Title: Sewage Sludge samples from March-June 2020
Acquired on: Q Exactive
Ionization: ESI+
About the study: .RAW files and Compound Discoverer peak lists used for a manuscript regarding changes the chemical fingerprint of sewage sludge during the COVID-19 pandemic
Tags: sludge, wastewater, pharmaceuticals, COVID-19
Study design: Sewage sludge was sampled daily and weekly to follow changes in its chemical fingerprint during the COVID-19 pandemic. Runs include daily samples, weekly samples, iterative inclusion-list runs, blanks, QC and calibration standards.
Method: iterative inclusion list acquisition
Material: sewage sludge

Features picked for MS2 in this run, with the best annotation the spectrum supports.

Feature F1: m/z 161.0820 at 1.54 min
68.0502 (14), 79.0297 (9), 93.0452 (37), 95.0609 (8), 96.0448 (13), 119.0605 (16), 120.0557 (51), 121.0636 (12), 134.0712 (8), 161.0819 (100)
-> Composition C8H9N4+; not identified further. Estimated probability 1.00.
Peak assignments: 161.0819 = C8H9N4+ precursor; 134.0712 = C7H8N3+ (HCN lost); 121.0636 = C6H7N3+•; 120.0557 = C6H6N3+ (C2H3N lost); 119.0605 = C7H7N2+ (CH2N2 lost); 95.0609 = C5H7N2+ (C3H2N2 lost); 93.0452 = C5H5N2+ (C3H4N2 lost); 79.0297 = C4H3N2+ (C4H6N2 lost); 68.0502 = C4H6N+ (C4H3N3 lost)

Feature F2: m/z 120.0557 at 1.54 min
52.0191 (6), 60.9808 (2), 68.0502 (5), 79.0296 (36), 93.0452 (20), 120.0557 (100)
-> Composition C6H6N3+; not identified further. Estimated probability 1.00.
Peak assignments: 120.0557 = C6H6N3+ precursor; 93.0452 = C5H5N2+ (HCN lost); 79.0296 = C4H3N2+ (C2H3N lost); 52.0191 = C3H2N+ (C3H4N2 lost)

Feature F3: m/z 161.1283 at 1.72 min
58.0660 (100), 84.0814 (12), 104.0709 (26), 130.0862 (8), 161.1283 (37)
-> Composition C7H17N2O2+; not identified further. Estimated probability 1.00.
Peak assignments: 161.1283 = C7H17N2O2+ precursor; 130.0862 = C6H12NO2+ (CH5N lost); 104.0709 = C4H10NO2+ (C3H7N lost); 84.0814 = C5H10N+ (C2H7NO2 lost); 58.0660 = C3H8N+

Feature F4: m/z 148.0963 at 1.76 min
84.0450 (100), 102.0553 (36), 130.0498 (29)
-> Composition C6H14NO3+; not identified further. Estimated probability 1.00.
Peak assignments: 102.0553 = C4H8NO2+ (C2H6O lost); 84.0450 = C4H6NO+ (C2H8O2 lost)

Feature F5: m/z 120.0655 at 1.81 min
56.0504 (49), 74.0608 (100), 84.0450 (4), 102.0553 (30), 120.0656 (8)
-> Composition C4H10NO3+; not identified further. Estimated probability 1.00.
Peak assignments: 120.0656 = C4H10NO3+ precursor; 102.0553 = C4H8NO2+ (H2O lost); 74.0608 = C3H8NO+ (CH2O2 lost); 56.0504 = C3H6N+ (CH2O2 + H2O lost)

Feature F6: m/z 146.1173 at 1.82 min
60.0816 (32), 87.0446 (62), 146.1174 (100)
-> Composition C7H16NO2+; not identified further. Estimated probability 1.00.
Peak assignments: 146.1174 = C7H16NO2+ precursor; 87.0446 = C4H7O2+ (C3H9N lost); 60.0816 = C3H10N+ (C4H6O2 lost)

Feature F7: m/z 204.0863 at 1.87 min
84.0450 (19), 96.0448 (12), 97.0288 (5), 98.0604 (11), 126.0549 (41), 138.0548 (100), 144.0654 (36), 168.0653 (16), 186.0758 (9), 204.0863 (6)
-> [M+H-H2O]+, C8H15NO6, C1(O)C(O)C(CO)OC(O)C1N=C(C)O, N-acetylglucosamine [level 2] Ambiguous: N-Acetyl-D-Mannosamine (CC(=O)NC(C=O)C(O)C(O)C(O)CO) fits too.
Peak assignments: 204.0863 = C8H14NO5+ precursor; 186.0758 = C8H12NO4+ (H2O lost); 168.0653 = C8H10NO3+ (2 H2O lost); 144.0654 = C6H10NO3+ (C2H4O2 lost); 138.0548 = C7H8NO2+ (CH6O3 lost); 126.0549 = C6H8NO2+ (C2H6O3 lost); 98.0604 = C5H8NO+; 97.0288 = C5H5O2+; 96.0448 = C5H6NO+; 84.0450 = C4H6NO+

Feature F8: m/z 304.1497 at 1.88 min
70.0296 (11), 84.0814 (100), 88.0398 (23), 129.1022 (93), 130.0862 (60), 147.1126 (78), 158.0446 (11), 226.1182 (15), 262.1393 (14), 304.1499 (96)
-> Likely formula C12H21N3O6 ([M+H]+, ion C12H22N3O6+). Estimated probability 0.99.
Peak assignments: 304.1499 = C12H22N3O6+ precursor; 158.0446 = C6H8NO4+; 147.1126 = C6H15N2O2+; 130.0862 = C6H12NO2+; 129.1022 = C6H13N2O+; 88.0398 = C3H6NO2+; 84.0814 = C5H10N+; 70.0296 = C3H4NO+

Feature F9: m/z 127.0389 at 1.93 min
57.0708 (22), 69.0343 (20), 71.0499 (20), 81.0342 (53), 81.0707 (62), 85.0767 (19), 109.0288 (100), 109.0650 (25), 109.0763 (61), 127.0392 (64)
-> Composition C6H7O3+; not identified further. Estimated probability 1.00.
Peak assignments: 127.0392 = C6H7O3+ precursor; 109.0288 = C6H5O2+ (H2O lost); 81.0342 = C5H5O+ (CH2O2 lost); 71.0499 = C4H7O+ (C2O2 lost); 69.0343 = C4H5O+ (C2H2O2 lost)

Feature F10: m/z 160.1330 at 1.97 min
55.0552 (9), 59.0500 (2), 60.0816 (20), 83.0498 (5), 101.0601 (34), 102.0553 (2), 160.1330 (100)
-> Composition C8H18NO2+; not identified further. Estimated probability 1.00.
Peak assignments: 160.1330 = C8H18NO2+ precursor; 102.0553 = C4H8NO2+ (C4H10 lost); 101.0601 = C5H9O2+ (C3H9N lost); 83.0498 = C5H7O+ (C3H11NO lost); 60.0816 = C3H10N+; 59.0500 = C3H7O+; 55.0552 = C4H7+

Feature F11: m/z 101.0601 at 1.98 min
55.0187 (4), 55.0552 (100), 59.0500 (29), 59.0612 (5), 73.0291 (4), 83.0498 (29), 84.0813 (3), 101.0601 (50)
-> Likely formula C5H8O2 ([M+H]+, ion C5H9O2+). Estimated probability 0.96.
Possible structures for C5H8O2 [M+H]+ (probability): 5-valerolactone, O=C1CCCCO1: 24%; pent-2-enoic acid, CCC=CC(=O)O: 9%; 4-ethyloxetan-2-one, CCC1CC(=O)O1: 5%; none of these: 62%
Peak assignments: 101.0601 = C5H9O2+ precursor; 83.0498 = C5H7O+ (H2O lost); 59.0500 = C3H7O+ (C2H2O lost); 55.0552 = C4H7+ (CH2O2 lost)

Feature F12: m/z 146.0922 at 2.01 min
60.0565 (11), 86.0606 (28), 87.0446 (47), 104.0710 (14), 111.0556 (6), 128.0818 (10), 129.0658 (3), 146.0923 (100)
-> [M+H]+, C5H11N3O2, N=C(N)NCCCC(=O)O, 4-guanidinobutanoic acid [level 2].
Peak assignments: 146.0923 = C5H12N3O2+ precursor; 129.0658 = C5H9N2O2+ (NH3 lost); 128.0818 = C5H10N3O+ (H2O lost); 111.0556 = C5H7N2O+ (H2O + NH3 lost); 104.0710 = C4H10NO2+ (CH2N2 lost); 87.0446 = C4H7O2+ from *CCCC(=O)O; 86.0606 = C4H8NO+ (CH4N2O lost)

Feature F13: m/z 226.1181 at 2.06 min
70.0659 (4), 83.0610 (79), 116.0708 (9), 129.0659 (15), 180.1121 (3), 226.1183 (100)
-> Composition C10H16N3O3+; not identified further. Estimated probability 1.00.
Peak assignments: 226.1183 = C10H16N3O3+ precursor; 129.0659 = C5H9N2O2+ (C5H7NO lost); 116.0708 = C5H10NO2+; 83.0610 = C4H7N2+; 70.0659 = C4H8N+

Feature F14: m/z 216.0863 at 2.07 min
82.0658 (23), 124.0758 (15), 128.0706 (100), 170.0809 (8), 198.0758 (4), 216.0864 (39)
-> Composition C9H14NO5+; not identified further. Estimated probability 1.00.
Peak assignments: 216.0864 = C9H14NO5+ precursor; 170.0809 = C8H12NO3+ (CH2O2 lost); 128.0706 = C6H10NO2+ (C3H4O3 lost); 124.0758 = C7H10NO+ (C2H4O4 lost); 82.0658 = C5H8N+

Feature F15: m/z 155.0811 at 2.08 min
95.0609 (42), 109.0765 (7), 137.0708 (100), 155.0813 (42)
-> Likely formula C7H10N2O2 ([M+H]+, ion C7H11N2O2+). Estimated probability 0.97.
Peak assignments: 155.0813 = C7H11N2O2+ precursor; 137.0708 = C7H9N2O+ (H2O lost); 109.0765 = C6H9N2+ (CH2O2 lost); 95.0609 = C5H7N2+ (C2H4O2 lost)

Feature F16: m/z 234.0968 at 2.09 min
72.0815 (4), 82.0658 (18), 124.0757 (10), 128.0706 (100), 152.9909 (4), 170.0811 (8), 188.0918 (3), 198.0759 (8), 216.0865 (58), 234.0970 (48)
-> Likely formula C9H15NO6 ([M+H]+, ion C9H16NO6+). Estimated probability 0.99.
Possible structures for C9H15NO6 [M+H]+ (probability): 2-[(1-carboxy-2-methylpropyl)amino]butanedioic acid, CC(C)C(NC(CC(=O)O)C(=O)O)C(=O)O: 35%; 2-[[(1S)-1-carboxyethyl]amino]hexanedioic acid, CC(NC(CCCC(=O)O)C(=O)O)C(=O)O: 8%; none of these: 57%
Peak assignments: 234.0970 = C9H16NO6+ precursor; 216.0865 = C9H14NO5+ (H2O lost); 198.0759 = C9H12NO4+ (2 H2O lost); 170.0811 = C8H12NO3+ (CH2O2 + H2O lost); 128.0706 = C6H10NO2+; 124.0757 = C7H10NO+; 82.0658 = C5H8N+

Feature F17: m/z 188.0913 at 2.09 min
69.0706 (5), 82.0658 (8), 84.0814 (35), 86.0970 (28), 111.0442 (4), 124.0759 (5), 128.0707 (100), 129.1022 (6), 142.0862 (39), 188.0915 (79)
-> Composition C8H14NO4+; not identified further. Estimated probability 1.00.
Peak assignments: 188.0915 = C8H14NO4+ precursor; 142.0862 = C7H12NO2+ (CH2O2 lost); 128.0707 = C6H10NO2+ (C2H4O2 lost); 124.0759 = C7H10NO+ (CH2O2 + H2O lost); 111.0442 = C6H7O2+ (C2H7NO2 lost); 86.0970 = C5H12N+; 84.0814 = C5H10N+; 82.0658 = C5H8N+; 69.0706 = C5H9+

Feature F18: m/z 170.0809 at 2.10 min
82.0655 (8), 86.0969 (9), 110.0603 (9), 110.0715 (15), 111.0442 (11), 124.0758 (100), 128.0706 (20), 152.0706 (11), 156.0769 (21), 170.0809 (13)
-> Likely formula C8H11NO3 ([M+H]+, ion C8H12NO3+). Likely class: Carboxylic acids and derivatives. Estimated probability 0.71.
Peak assignments: 170.0809 = C8H12NO3+ precursor; 152.0706 = C8H10NO2+ (H2O lost); 128.0706 = C6H10NO2+ (C2H2O lost); 124.0758 = C7H10NO+ (CH2O2 lost); 111.0442 = C6H7O2+ (C2H5NO lost); 110.0603 = C6H8NO+ (C2H4O2 lost); 86.0969 = C5H12N+ (C3O3 lost); 82.0655 = C5H8N+ (C3H4O3 lost)

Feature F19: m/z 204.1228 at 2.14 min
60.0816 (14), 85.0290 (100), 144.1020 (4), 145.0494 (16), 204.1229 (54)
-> Composition C9H18NO4+; not identified further. Estimated probability 1.00.
Peak assignments: 204.1229 = C9H18NO4+ precursor; 145.0494 = C6H9O4+ (C3H9N lost); 85.0290 = C4H5O2+; 60.0816 = C3H10N+

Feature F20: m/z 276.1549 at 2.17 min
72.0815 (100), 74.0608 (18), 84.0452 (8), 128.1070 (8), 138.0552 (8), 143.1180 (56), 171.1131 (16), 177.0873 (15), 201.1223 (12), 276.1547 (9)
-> Likely formula C11H21N3O5 ([M+H]+, ion C11H22N3O5+). Estimated probability 0.97.
Possible structures for C11H21N3O5 [M+H]+ (probability): Val-Thr-Gly, CC(C)C(N)C(=O)NC(C(=O)NCC(=O)O)C(C)O: 44%; none of these: 56%
Peak assignments: 276.1547 = C11H22N3O5+ precursor; 177.0873 = C6H13N2O4+ (C5H9NO lost); 171.1131 = C8H15N2O2+; 143.1180 = C7H15N2O+; 138.0552 = C7H8NO2+; 128.1070 = C7H14NO+; 84.0452 = C4H6NO+; 74.0608 = C3H8NO+; 72.0815 = C4H10N+

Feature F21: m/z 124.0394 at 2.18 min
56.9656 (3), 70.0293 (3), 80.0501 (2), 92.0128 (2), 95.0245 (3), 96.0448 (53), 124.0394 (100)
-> Likely formula C6H5NO2 ([M+H]+, ion C6H6NO2+). Estimated probability 0.96.
Possible structures for C6H5NO2 [M+H]+ (probability): Isonicotinic acid, O=C(O)c1ccncc1: 46%; none of these: 54%
Peak assignments: 124.0394 = C6H6NO2+ precursor; 96.0448 = C5H6NO+ (CO lost); 70.0293 = C3H4NO+ (C3H2O lost)

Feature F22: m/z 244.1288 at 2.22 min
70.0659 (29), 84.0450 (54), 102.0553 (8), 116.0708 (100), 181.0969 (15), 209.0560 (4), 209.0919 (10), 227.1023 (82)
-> Composition C10H18N3O4+; not identified further. Likely class: Carboxylic acids and derivatives. Estimated probability 1.00.
Possible structures (probability): glutaminylproline, NC(=O)CCC(N)C(=O)N1CCCC1C(=O)O as [M+H]+: 18%; PyroGlu-Pro, O=C1CCC(C(=O)N2CCCC2C(=O)O)N1 as [M+NH4]+: 9%; none of these: 73%
Peak assignments: 209.0919 = C10H13N2O3+ (H2O + NH3 lost); 181.0969 = C9H13N2O2+ (CH5NO2 lost); 116.0708 = C5H10NO2+; 102.0553 = C4H8NO2+; 84.0450 = C4H6NO+; 70.0659 = C4H8N+

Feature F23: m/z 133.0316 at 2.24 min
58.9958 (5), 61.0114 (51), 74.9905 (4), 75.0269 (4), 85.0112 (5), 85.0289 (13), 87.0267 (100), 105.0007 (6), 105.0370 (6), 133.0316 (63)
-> Likely formula C5H8O2S ([M+H]+, ion C5H9O2S+). Likely class: Lactones. Estimated probability 0.93.
Possible structures for C5H8O2S [M+H]+ (probability): 3-methylsulfanyloxolan-2-one, CSC1CCOC1=O: 42%; none of these: 58%
Peak assignments: 133.0316 = C5H9O2S+ precursor; 105.0370 = C4H9OS+ (CO lost); 105.0007 = C3H5O2S+ (C2H4 lost); 87.0267 = C4H7S+ (CH2O2 lost); 85.0289 = C4H5O2+ (CH4S lost); 85.0112 = C4H5S+ (CH4O2 lost); 61.0114 = C2H5S+ (C3H4O2 lost); 58.9958 = C2H3S+ (C3H6O2 lost)

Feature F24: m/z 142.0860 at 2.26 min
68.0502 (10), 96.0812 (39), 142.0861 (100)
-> Composition C7H12NO2+; not identified further. Estimated probability 1.00.
Peak assignments: 142.0861 = C7H12NO2+ precursor; 96.0812 = C6H10N+ (CH2O2 lost); 68.0502 = C4H6N+ (C3H6O2 lost)

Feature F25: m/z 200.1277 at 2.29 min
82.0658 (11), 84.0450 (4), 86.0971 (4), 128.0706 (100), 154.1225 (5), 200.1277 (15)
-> Likely formula C10H17NO3 ([M+H]+, ion C10H18NO3+). Estimated probability 0.97.
Possible structures for C10H17NO3 [M+H]+ (probability): CCC(=O)CC1CCCC(C(=O)O)N1 (in silico): 14%; none of these: 86%
Peak assignments: 200.1277 = C10H18NO3+ precursor; 154.1225 = C9H16NO+ (CH2O2 lost); 128.0706 = C6H10NO2+ (C4H8O lost); 86.0971 = C5H12N+; 82.0658 = C5H8N+

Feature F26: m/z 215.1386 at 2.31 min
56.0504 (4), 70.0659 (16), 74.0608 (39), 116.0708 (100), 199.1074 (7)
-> Likely formula C10H18N2O3 ([M+H]+, ion C10H19N2O3+). Estimated probability 0.95.
Peak assignments: 199.1074 = C9H15N2O3+ (CH4 lost); 116.0708 = C5H10NO2+ (C5H9NO lost); 74.0608 = C3H8NO+; 70.0659 = C4H8N+

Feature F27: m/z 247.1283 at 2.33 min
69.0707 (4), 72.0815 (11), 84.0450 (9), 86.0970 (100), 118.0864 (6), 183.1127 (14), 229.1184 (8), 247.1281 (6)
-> Likely formula C10H18N2O5 ([M+H]+, ion C10H19N2O5+). Estimated probability 1.00.
Possible structures for C10H18N2O5 [M+H]+ (probability): Ile-Asp, CCC(C)C(N)C(=O)NC(CC(=O)O)C(=O)O: 14%; Leu-Asp, CC(C)CC(N)C(=O)NC(CC(=O)O)C(=O)O: 12%; Asp-Ile, CCC(C)C(NC(=O)C(N)CC(=O)O)C(=O)O: 3%; none of these: 71%
Peak assignments: 247.1281 = C10H19N2O5+ precursor; 229.1184 = C10H17N2O4+ (H2O lost); 183.1127 = C9H15N2O2+ (CH2O2 + H2O lost); 118.0864 = C5H12NO2+; 86.0970 = C5H12N+; 84.0450 = C4H6NO+; 72.0815 = C4H10N+

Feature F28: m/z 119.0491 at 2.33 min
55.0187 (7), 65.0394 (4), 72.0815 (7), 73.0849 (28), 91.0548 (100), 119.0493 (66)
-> Composition C8H7O+; not identified further. Possibly formed in the source. Estimated probability 0.99.
Peak assignments: 119.0493 = C8H7O+ precursor; 91.0548 = C7H7+ (CO lost); 55.0187 = C3H3O+ (C5H4 lost)

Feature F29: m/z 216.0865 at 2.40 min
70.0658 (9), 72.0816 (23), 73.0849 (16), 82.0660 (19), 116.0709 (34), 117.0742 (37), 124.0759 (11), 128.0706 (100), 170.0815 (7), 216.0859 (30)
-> Likely formula C9H13NO5 ([M+H]+, ion C9H14NO5+). Estimated probability 0.97.
Possible structures for C9H13NO5 [M+H]+ (probability): O=C(O)C(=O)CCN1CCCC1C(=O)O (in silico): 18%; Succinyl-L-proline, O=C(O)CCC(=O)N1CCCC1C(=O)O: 7%; none of these: 75%
Peak assignments: 216.0859 = C9H14NO5+ precursor; 170.0815 = C8H12NO3+ (CH2O2 lost); 128.0706 = C6H10NO2+ (C3H4O3 lost); 124.0759 = C7H10NO+ (C2H4O4 lost); 116.0709 = C5H10NO2+; 82.0660 = C5H8N+; 72.0816 = C4H10N+; 70.0658 = C4H8N+

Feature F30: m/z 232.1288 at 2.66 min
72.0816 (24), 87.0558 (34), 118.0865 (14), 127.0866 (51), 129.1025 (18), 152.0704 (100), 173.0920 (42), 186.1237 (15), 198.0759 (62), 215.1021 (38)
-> Likely formula C9H17N3O4 ([M+H]+, ion C9H18N3O4+). Estimated probability 0.98.
Possible structures for C9H17N3O4 [M+H]+ (probability): Asn-Val, CC(C)C(NC(=O)C(N)CC(N)=O)C(=O)O: 32%; none of these: 68%
Peak assignments: 186.1237 = C8H16N3O2+ (CH2O2 lost); 173.0920 = C7H13N2O3+ (C2H5NO lost); 152.0704 = C8H10NO2+ (CH8N2O2 lost); 129.1025 = C6H13N2O+; 127.0866 = C6H11N2O+; 118.0865 = C5H12NO2+; 87.0558 = C3H7N2O+; 72.0816 = C4H10N+
